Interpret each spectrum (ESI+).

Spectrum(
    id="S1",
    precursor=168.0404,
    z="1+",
    peakList=[(168.0403, 100, "precursor"), (137.0345, 18), (109.0395, 11, "C5H5N2O+"), (151.0376, 6, "C6H5N3O2+•"), (140.0336, 2), (127.0492, 2), (92.0252, 2), (150.0280, 2), (81.0444, 2, "C4H5N2+"), (108.0203, 2)]
)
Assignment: Formula only (level 4): C6H5N3O3, [M+H]+. RT = 20 s

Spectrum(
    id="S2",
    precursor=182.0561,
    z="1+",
    peakList=[(137.0345, 100, "C6H5N2O2+"), (109.0522, 28, "C6H7NO+•"), (140.0583, 27, "C6H8N2O2+•"), (154.0607, 26, "C6H8N3O2+"), (118.0397, 23, "C6H4N3+"), (119.0477, 20, "C6H5N3+•"), (108.0682, 19, "C6H8N2+•"), (137.0583, 11, "C6H7N3O+•"), (138.0428, 11, "C6H6N2O2+•"), (107.0368, 11, "C6H5NO+•")]
)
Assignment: Likely formula C7H7N3O3 ([M+H]+, ion C7H8N3O3+). Likely class: Benzene and substituted derivatives. Confidence 0.95. RT = 23 s.
Ranked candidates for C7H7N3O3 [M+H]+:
- N-(4-nitroanilino)formamide, O=CNNc1ccc([N+](=O)[O-])cc1, p=5%
- N-(2-nitroanilino)formamide, O=CNNc1ccccc1[N+](=O)[O-], p=5%
- not listed, p=90%

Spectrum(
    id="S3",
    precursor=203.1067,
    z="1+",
    peakList=[(203.1055, 100, "precursor"), (161.0961, 59, "C11H13O+"), (175.1116, 20, "C12H15O+"), (157.1014, 12, "C12H13+"), (175.0760, 11, "C11H11O2+"), (135.0499, 9), (185.0596, 6), (143.0852, 6, "C11H11+"), (119.0847, 6, "C9H11+"), (185.0957, 5, "C13H13O+")]
)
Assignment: The ion is C13H15O2+. Confidence 1.00. RT = 37 s

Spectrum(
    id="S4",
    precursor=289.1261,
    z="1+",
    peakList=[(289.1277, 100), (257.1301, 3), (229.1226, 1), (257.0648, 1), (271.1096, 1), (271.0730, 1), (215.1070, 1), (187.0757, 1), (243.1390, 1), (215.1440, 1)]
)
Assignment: Unknown. RT = 54 s

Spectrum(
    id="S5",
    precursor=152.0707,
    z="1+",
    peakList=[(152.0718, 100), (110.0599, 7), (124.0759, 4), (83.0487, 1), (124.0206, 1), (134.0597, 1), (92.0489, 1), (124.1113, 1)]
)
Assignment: No confident match or formula. RT = 59 s

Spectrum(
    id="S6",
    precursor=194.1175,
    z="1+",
    peakList=[(194.1175, 100, "precursor"), (121.0886, 2, "C8H11N+•"), (162.0916, 2, "C10H12NO+"), (166.0865, 1, "C9H12NO2+"), (134.0594, 1, "C8H8NO+"), (176.0703, 1), (176.1065, 1, "C11H14NO+"), (124.0508, 1), (148.0763, 1, "C9H10NO+"), (162.0556, 1)]
)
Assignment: The ion is C11H16NO2+. Confidence 0.99. RT = 70 s

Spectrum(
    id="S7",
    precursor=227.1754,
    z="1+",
    peakList=[(227.1754, 100, "precursor"), (209.1650, 19, "C12H21N2O+"), (100.1119, 10, "C6H14N+"), (114.0912, 10, "C6H12NO+"), (96.0806, 8, "C6H10N+"), (113.1076, 2, "C6H13N2+"), (199.1101, 1), (167.0698, 1), (199.0753, 1), (115.0746, 1, "C6H11O2+")]
)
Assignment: The ion is C12H23N2O2+. Confidence 0.99. RT = 88 s

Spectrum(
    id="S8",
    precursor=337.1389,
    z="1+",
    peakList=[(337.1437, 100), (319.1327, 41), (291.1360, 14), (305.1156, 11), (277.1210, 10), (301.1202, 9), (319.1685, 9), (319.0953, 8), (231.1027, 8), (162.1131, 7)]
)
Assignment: No annotation. RT = 90 s

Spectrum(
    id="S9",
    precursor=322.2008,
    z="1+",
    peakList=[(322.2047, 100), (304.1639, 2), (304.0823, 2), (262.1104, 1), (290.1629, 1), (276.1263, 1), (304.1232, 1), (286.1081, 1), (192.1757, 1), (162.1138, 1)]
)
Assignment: Unknown. RT = 92 s

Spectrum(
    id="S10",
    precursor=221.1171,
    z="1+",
    peakList=[(165.0546, 100, "C9H9O3+"), (179.1065, 89, "C11H15O2+"), (175.0862, 74), (203.1196, 49), (221.1156, 46, "precursor"), (161.0964, 44, "C11H13O+"), (163.0393, 39, "C9H7O3+"), (158.0598, 31), (147.0805, 30, "C10H11O+"), (175.0749, 25, "C11H11O2+")]
)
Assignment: The ion is C13H17O3+. Confidence 0.99. RT = 92 s

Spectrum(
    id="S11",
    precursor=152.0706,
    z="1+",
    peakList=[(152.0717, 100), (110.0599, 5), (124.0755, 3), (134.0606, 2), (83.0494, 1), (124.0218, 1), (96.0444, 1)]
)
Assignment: No annotation. RT = 103 s

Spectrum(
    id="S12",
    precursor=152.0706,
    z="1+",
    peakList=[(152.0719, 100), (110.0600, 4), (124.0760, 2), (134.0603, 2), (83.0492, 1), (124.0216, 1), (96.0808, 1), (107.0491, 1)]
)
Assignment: Not annotated. RT = 110 s

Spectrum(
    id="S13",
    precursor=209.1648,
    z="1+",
    peakList=[(209.1649, 100, "precursor"), (96.0806, 83, "C6H10N+"), (113.1071, 16, "C6H13N2+"), (149.0597, 6), (100.1118, 5, "C6H14N+"), (135.0811, 5, "C9H11O+"), (149.0963, 5, "C10H13O+"), (191.1185, 4), (163.0751, 3), (114.0914, 3)]
)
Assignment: The ion is C12H21N2O+. Confidence 0.99. RT = 127 s.
Ranked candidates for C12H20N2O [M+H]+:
- 1-(3,4,5,6-tetrahydro-2H-azepin-7-yl)azepan-2-one, O=C1CCCCCN1C1=NCCCCC1, p=12%
- not listed, p=88%

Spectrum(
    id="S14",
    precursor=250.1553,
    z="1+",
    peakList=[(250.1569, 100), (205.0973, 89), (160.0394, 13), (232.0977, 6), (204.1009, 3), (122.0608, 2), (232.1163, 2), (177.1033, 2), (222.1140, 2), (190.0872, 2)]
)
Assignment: Unassigned. RT = 135 s

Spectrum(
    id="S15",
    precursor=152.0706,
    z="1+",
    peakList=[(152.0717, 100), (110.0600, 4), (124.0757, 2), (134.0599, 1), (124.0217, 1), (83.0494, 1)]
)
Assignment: Unknown. RT = 139 s

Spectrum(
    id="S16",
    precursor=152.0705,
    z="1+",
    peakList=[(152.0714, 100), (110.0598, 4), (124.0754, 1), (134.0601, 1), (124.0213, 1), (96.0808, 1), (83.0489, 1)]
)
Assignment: No confident match or formula. RT = 149 s

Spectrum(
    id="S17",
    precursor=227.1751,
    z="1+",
    peakList=[(227.1753, 100, "precursor"), (100.1118, 42, "C6H14N+"), (209.1648, 29, "C12H21N2O+"), (114.0912, 9, "C6H12NO+"), (96.0806, 7, "C6H10N+"), (113.1072, 2, "C6H13N2+"), (83.0853, 1), (115.0753, 1), (117.1382, 1), (139.0866, 1)]
)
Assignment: The ion is C12H23N2O2+. Confidence 0.99. RT = 150 s

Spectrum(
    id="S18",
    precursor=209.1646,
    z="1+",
    peakList=[(209.1646, 100, "precursor"), (96.0805, 44, "C6H10N+"), (100.1118, 28, "C6H14N+"), (139.0862, 9, "C7H11N2O+"), (113.1071, 8, "C6H13N2+"), (191.1183, 6), (83.0853, 6, "C6H11+"), (128.0703, 5), (163.0759, 4), (149.0963, 3, "C10H13O+")]
)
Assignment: The ion is C12H21N2O+. Confidence 0.99. RT = 150 s

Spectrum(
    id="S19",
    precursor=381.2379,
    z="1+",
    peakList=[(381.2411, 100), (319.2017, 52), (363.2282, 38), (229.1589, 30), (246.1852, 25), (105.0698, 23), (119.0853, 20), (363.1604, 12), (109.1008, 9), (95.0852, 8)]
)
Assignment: No confident match or formula. RT = 199 s

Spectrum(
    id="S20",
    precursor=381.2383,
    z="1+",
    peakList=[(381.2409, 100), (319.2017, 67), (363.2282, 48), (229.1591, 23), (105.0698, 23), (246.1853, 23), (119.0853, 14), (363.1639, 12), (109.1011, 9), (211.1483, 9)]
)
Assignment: Unknown. RT = 202 s

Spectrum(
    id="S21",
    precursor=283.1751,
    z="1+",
    peakList=[(89.0595, 100, "C4H9O2+"), (133.0859, 39, "C6H13O3+"), (107.0702, 9), (177.1128, 4, "C8H17O4+"), (237.9865, 2), (151.0961, 2, "C6H15O4+"), (87.0439, 2, "C4H7O2+"), (130.0862, 2), (265.1226, 2), (177.0905, 1)]
)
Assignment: [M+H]+, C12H26O7, OCCOCCOCCOCCOCCOCCO, Hexaethylene glycol [level 2]. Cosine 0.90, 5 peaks. RT = 226 s

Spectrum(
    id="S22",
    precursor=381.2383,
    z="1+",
    peakList=[(381.2392, 100, "precursor"), (246.1854, 37, "C16H24NO+"), (105.0698, 34, "C8H9+"), (229.1589, 30, "C16H21O+"), (119.0855, 23, "C9H11+"), (201.1639, 10, "C15H21+"), (109.1011, 10, "C8H13+"), (211.1484, 9), (118.0498, 7, "C4H8NO3+"), (95.0854, 6, "C7H11+")]
)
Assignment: Best formula C20H32N2O5 as [M+H]+; not identified further. RT = 251 s

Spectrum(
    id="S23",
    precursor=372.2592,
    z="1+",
    peakList=[(89.0595, 100, "C4H9O2+"), (133.0860, 76, "C6H13O3+"), (117.0545, 21, "C5H9O3+"), (107.0697, 9, "C4H11O3+"), (294.0976, 9), (177.1112, 9, "C8H17O4+"), (90.0627, 7), (87.0440, 6, "C4H7O2+"), (203.1061, 6, "C13H15O2+"), (344.1552, 6)]
)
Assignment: Likely formula C16H34O8 ([M+NH4]+, ion C16H38NO8+). Likely class: Organooxygen compounds. Confidence 0.95. RT = 258 s.
Ranked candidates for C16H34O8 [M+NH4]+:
- CCOCCOCCOCCOCCOCCOCCOCCO, p=30%
- not listed, p=70%

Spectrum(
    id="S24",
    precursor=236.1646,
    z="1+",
    peakList=[(236.1646, 100, "precursor"), (218.1541, 21, "C14H20NO+"), (204.1021, 6), (114.0913, 2, "C6H12NO+"), (218.1180, 2), (218.0813, 1), (190.1226, 1, "C12H16NO+"), (208.1699, 1, "C13H22NO+"), (190.0867, 1), (176.1066, 1)]
)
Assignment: The ion is C14H22NO2+. Confidence 1.00. RT = 261 s

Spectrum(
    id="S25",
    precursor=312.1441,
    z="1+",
    peakList=[(266.1391, 100, "C14H20NO4+"), (248.1286, 29, "C14H18NO3+"), (312.1434, 28, "precursor"), (220.1334, 25, "C13H18NO2+"), (193.1225, 24, "C12H17O2+"), (161.0964, 21, "C11H13O+"), (95.0856, 13, "C7H11+"), (294.1320, 12), (202.1231, 11, "C13H16NO+"), (126.0554, 11, "C6H8NO2+")]
)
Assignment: [M+H]+ of C15H21NO6. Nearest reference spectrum 3-Pyrrolidineacetic acid, 2-carboxy-4-[(1Z,3E,5R)-5-carboxy-1-methyl-1,3-hexadien-1-yl]-, (2S,3S,4S)-, CC(=CC=CC(C)C(=O)O)C1CNC(C(=O)O)C1CC(=O)O; the fit is partial, so an isomer is as likely. RT = 262 s

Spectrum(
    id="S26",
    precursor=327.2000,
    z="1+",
    peakList=[(89.0595, 100, "C4H9O2+"), (133.0859, 47, "C6H13O3+"), (233.0362, 13), (107.0701, 10, "C4H11O3+"), (327.2014, 9, "precursor"), (153.0699, 7, "C12H9+"), (251.0466, 6), (177.1122, 5, "C8H17O4+"), (87.0438, 4), (253.1200, 3)]
)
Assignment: [M+H]+ of C14H30O8: heptaethylene glycol, OCCOCCOCCOCCOCCOCCOCCO. Likely class: Organooxygen compounds. Confidence 0.91. RT = 266 s.
Ranked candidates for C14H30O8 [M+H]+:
- heptaethylene glycol, OCCOCCOCCOCCOCCOCCOCCO, p=91%
- not listed, p=9%

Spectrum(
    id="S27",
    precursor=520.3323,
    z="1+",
    peakList=[(89.0596, 100, "C4H9O2+"), (133.0860, 63, "C6H13O3+"), (87.0437, 11, "C4H7O2+"), (107.0701, 7), (177.1131, 6), (131.0716, 3), (124.0762, 3), (130.0868, 3)]
)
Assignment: Putatively undecaethylene glycol (C22H46O12, [M+NH4]+): OCCOCCOCCOCCOCCOCCOCCOCCOCCOCCOCCO. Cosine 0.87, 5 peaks. RT = 328 s

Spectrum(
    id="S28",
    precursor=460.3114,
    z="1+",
    peakList=[(89.0595, 100, "C4H9O2+"), (133.0859, 76, "C6H13O3+"), (107.0699, 9, "C4H11O3+"), (87.0443, 8, "C4H7O2+"), (104.1069, 6), (90.0631, 6), (177.1119, 6, "C8H17O4+"), (124.0759, 4), (86.0962, 4), (391.1356, 3)]
)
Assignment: Likely formula C20H42O10 ([M+NH4]+, ion C20H46NO10+). Confidence 0.95. RT = 332 s.
Ranked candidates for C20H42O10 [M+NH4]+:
- OCCOCCOCCOCCOCCCCOCCOCCOCCOCCO, p=48%
- PEG-10EO, CCOCCOCCOCCOCCOCCOCCOCCOCCOCCO, p=8%
- not listed, p=44%

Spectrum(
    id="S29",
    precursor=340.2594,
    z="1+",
    peakList=[(340.2597, 100, "precursor"), (322.2493, 92, "C18H32N3O2+"), (213.1964, 70, "C12H25N2O+"), (280.1548, 26), (100.1120, 18, "C6H14N+"), (196.1698, 13, "C12H22NO+"), (88.0392, 12, "C3H6NO2+"), (209.1650, 12, "C12H21N2O+"), (202.1229, 9), (226.1914, 8, "C12H24N3O+")]
)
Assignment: Likely formula C18H33N3O3 ([M+H]+, ion C18H34N3O3+). Confidence 0.83. RT = 343 s.
Ranked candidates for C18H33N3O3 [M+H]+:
- O=C1CCCCCNC(=O)CCCCC(=O)NCCCCCCN1 (in silico), p=15%
- O=C1CCCCCNC(=O)CCCCCNC(=O)CCCCCN1, p=8%
- not listed, p=77%

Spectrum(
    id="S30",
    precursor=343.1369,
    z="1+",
    peakList=[(343.1348, 100, "precursor"), (227.0526, 78, "C8H12NaO6+"), (129.0524, 8, "C4H10NaO3+"), (297.0886, 4), (311.1362, 3), (176.1072, 3), (325.1185, 3), (297.1184, 2), (255.0844, 2), (297.1519, 2)]
)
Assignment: Likely formula C14H24O8 ([M+Na]+, ion C14H24NaO8+). Confidence 0.97. RT = 351 s

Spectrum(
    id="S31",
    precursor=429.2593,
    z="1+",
    peakList=[(393.2388, 100, "C21H33N2O5+"), (411.2488, 80, "C21H35N2O6+"), (166.0863, 66, "C9H12NO2+"), (375.2280, 40, "C21H31N2O4+"), (148.0758, 31, "C9H10NO+"), (147.1167, 31, "C11H15+"), (202.1074, 28, "C9H16NO4+"), (124.0757, 25, "C7H10NO+"), (192.1384, 25, "C12H18NO+"), (184.0972, 22, "C9H14NO3+")]
)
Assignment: Likely formula C21H36N2O7 ([M+H]+, ion C21H37N2O7+). Confidence 0.96. RT = 357 s

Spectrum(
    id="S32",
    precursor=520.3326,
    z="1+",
    peakList=[(89.0595, 100, "C4H9O2+"), (133.0860, 60, "C6H13O3+"), (87.0438, 12, "C4H7O2+"), (107.0703, 10), (177.1124, 8, "C8H17O4+"), (131.0701, 4, "C6H11O3+"), (512.3470, 2), (295.0483, 2), (133.8723, 2), (465.7779, 2)]
)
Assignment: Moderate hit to undecaethylene glycol, OCCOCCOCCOCCOCCOCCOCCOCCOCCOCCOCCO; C22H46O12 as [M+NH4]+. The formula is firmer than the structure. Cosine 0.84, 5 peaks. RT = 360 s

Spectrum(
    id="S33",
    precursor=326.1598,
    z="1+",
    peakList=[(280.1543, 100, "C15H22NO4+"), (248.1279, 66, "C14H18NO3+"), (95.0853, 56, "C7H11+"), (175.1117, 53, "C12H15O+"), (203.1064, 52, "C13H15O2+"), (326.1590, 51, "precursor"), (202.1225, 47, "C13H16NO+"), (193.1223, 44, "C12H17O2+"), (266.1390, 38, "C14H20NO4+"), (161.0960, 35, "C11H13O+")]
)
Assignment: Level 3: related to the [M+H]+ ion of 3-Pyrrolidineacetic acid, 2-carboxy-4-[(1Z,3E,5R)-5-carboxy-1-methyl-1,3-hexadien-1-yl]-, (2S,3S,4S)-, CC(=CC=CC(C)C(=O)O)C1CNC(C(=O)O)C1CC(=O)O, with +CH2 (+14.0157 Da). So [M+H]+ of C16H23NO6. Treat the relationship as a lead only. RT = 366 s

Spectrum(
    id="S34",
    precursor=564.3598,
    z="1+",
    peakList=[(89.0595, 100, "C4H9O2+"), (133.0859, 54, "C6H13O3+"), (87.0439, 12, "C4H7O2+"), (107.0702, 11), (131.0707, 5, "C6H11O3+"), (177.1124, 4, "C8H17O4+"), (73.0649, 3, "C4H9O+"), (128.0708, 2), (98.0965, 2), (325.2043, 2)]
)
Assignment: C24H50O13, [M+NH4]+: dodecaethylene glycol or an isomer (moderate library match). OCCOCCOCCOCCOCCOCCOCCOCCOCCOCCOCCOCCO. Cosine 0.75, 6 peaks. RT = 369 s

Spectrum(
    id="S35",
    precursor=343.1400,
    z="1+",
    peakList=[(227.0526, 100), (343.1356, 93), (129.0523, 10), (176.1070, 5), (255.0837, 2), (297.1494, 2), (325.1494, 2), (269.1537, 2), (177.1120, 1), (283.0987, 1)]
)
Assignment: No annotation. RT = 375 s

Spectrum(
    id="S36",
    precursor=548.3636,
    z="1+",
    peakList=[(89.0595, 100, "C4H9O2+"), (133.0859, 60, "C6H13O3+"), (87.0439, 11, "C4H7O2+"), (107.0702, 8, "C4H11O3+"), (177.1119, 6, "C8H17O4+"), (90.0628, 4), (134.0893, 4), (131.0703, 3), (130.0861, 2), (73.0644, 1)]
)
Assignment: Likely formula C24H50O12 ([M+NH4]+, ion C24H54NO12+). Confidence 0.94. RT = 390 s.
Ranked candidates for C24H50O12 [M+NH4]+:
- CCOCCOCCOCCOCCOCCOCCOCCOCCOCCOCCOCCO (in silico), p=13%
- not listed, p=87%

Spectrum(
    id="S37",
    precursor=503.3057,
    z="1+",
    peakList=[(89.0595, 100, "C4H9O2+"), (133.0858, 44, "C6H13O3+"), (87.0438, 11, "C4H7O2+"), (107.0701, 9, "C4H11O3+"), (117.0544, 8), (177.1123, 4, "C8H17O4+"), (90.0630, 3), (131.0697, 3, "C6H11O3+"), (130.0866, 2), (73.0643, 2)]
)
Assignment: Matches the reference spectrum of undecaethylene glycol. Formula C22H46O12, ion [M+H]+, structure OCCOCCOCCOCCOCCOCCOCCOCCOCCOCCOCCO. Regioisomers cannot be ruled out by MS2. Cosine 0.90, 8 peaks. RT = 390 s

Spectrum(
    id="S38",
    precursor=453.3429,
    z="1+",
    peakList=[(453.3433, 100, "precursor"), (322.2487, 100, "C18H32N3O2+"), (435.3328, 95, "C24H43N4O3+"), (209.1648, 88, "C12H21N2O+"), (210.1496, 35, "C12H20NO2+"), (226.1914, 34, "C12H24N3O+"), (114.0912, 33, "C6H12NO+"), (228.1594, 33, "C12H22NO3+"), (436.3359, 23), (323.2532, 18)]
)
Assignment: The ion is C24H45N4O4+. Confidence 0.98. RT = 403 s

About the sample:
Source given for the study: environmental samples
MS platform: Q Exactive
Preparation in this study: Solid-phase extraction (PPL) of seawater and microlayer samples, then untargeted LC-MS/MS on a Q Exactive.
This injection: material: total organic matter; extract: solid-phase extraction (PPL); setting: seaspray mesocosm
Project: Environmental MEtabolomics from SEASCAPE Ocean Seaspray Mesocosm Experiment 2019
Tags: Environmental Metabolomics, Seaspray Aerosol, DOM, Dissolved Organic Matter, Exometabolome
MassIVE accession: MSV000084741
